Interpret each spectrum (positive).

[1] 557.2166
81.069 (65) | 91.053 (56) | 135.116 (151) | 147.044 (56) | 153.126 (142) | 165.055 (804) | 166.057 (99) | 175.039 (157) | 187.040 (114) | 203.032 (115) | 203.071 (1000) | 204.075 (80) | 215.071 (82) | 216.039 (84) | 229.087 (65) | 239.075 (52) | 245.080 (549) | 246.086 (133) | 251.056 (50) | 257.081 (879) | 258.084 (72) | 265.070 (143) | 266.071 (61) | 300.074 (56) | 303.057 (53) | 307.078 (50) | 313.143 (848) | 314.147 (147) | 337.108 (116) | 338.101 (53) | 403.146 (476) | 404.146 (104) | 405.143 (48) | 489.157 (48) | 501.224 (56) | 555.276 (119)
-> C33H33O8+; most likely C33H32O8 as [M+H]+. No structure assigned. tR 8.0 min.
Possible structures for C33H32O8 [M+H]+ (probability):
  C=CC(C)(C)c1c2c(c(OC3c4c(ccc5ccc(=O)oc45)OC(C)(C)C3O)c3ccc(=O)oc13)C=CC(C)(C)O2 17%
  other 83%

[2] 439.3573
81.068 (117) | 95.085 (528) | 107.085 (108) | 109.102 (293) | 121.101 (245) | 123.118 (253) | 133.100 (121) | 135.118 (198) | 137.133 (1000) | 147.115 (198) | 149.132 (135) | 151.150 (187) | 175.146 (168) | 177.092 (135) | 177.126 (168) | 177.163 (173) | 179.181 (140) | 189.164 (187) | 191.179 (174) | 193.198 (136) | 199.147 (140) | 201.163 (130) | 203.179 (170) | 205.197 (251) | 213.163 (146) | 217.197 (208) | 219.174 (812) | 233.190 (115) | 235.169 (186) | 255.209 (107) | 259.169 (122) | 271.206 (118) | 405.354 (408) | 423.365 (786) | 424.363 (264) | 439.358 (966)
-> The ion is C30H47O2+. Likely class: Prenol lipids. tR 9.7 min.

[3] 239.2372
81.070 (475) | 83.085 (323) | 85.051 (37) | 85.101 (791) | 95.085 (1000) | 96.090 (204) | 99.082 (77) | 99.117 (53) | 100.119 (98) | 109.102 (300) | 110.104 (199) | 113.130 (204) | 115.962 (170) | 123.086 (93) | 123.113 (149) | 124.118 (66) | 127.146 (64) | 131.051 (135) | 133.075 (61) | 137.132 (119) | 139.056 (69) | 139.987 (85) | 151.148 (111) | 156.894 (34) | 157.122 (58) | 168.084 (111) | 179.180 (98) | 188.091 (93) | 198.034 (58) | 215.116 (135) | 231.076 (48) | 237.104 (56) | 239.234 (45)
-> The ion is C16H31O+. Likely class: Fatty Acyls. tR 9.9 min.

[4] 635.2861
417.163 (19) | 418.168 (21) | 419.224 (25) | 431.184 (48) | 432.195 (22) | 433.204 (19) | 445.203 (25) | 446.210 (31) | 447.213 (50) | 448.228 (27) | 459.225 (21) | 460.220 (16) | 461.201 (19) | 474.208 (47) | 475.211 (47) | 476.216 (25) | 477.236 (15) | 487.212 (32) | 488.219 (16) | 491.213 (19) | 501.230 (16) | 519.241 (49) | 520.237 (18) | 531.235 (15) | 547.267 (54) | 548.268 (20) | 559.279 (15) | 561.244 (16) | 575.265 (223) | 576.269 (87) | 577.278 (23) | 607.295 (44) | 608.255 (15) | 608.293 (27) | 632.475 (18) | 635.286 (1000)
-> C37H39N4O6+; most likely C37H38N4O6 as [M+H]+. No structure assigned. Likely class: Tetrapyrroles and derivatives. tR 10.3 min.

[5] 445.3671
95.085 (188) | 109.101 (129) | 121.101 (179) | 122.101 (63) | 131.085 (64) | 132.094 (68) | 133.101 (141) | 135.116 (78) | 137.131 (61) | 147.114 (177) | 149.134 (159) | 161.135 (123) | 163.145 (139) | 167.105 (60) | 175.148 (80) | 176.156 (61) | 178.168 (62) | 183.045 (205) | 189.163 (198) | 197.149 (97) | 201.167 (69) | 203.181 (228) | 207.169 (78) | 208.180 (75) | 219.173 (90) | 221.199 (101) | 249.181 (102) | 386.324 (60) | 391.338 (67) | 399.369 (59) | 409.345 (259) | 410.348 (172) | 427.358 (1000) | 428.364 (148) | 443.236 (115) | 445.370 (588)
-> The ion is C29H49O3+. tR 10.4 min.

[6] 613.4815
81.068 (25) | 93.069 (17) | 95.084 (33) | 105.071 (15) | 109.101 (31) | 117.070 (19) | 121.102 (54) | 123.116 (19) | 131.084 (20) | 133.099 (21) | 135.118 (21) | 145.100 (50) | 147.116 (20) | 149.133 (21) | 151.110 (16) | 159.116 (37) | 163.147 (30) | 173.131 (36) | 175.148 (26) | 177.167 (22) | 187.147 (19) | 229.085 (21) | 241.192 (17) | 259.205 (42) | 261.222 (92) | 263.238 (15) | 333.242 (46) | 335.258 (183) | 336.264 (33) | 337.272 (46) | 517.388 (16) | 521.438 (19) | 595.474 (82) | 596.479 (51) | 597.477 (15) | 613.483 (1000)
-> C39H65O5+; most likely C39H64O5 as [M+H]+. No structure assigned. Likely class: Glycerolipids. tR 11.0 min.

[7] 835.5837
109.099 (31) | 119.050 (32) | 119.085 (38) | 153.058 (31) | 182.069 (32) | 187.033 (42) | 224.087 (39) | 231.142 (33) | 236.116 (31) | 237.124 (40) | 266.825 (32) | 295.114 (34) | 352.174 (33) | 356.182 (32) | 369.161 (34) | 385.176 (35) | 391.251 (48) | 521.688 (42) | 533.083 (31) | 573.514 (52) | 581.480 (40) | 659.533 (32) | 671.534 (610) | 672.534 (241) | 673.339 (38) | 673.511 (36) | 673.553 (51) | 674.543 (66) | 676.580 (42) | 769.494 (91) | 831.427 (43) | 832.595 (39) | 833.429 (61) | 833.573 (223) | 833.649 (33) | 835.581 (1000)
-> No confident match or formula. tR 11.8 min.

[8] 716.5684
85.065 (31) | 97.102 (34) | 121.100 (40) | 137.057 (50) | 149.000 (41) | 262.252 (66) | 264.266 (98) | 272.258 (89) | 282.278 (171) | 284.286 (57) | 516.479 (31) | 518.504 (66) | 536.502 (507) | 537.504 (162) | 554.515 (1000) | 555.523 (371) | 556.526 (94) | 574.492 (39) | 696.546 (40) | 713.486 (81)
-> Lipid HexCer 34:0;O4 (C40H79NO10, [M+H-H2O]+); chains and positions are not fixed. tR 11.8 min.

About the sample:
Source: Citrus sinensis
Instrument: maXis 4G
Preparation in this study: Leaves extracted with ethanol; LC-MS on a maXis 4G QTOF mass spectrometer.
Material: leaf
Extract: ethanol
Method: maXis 4G LC-MS
Data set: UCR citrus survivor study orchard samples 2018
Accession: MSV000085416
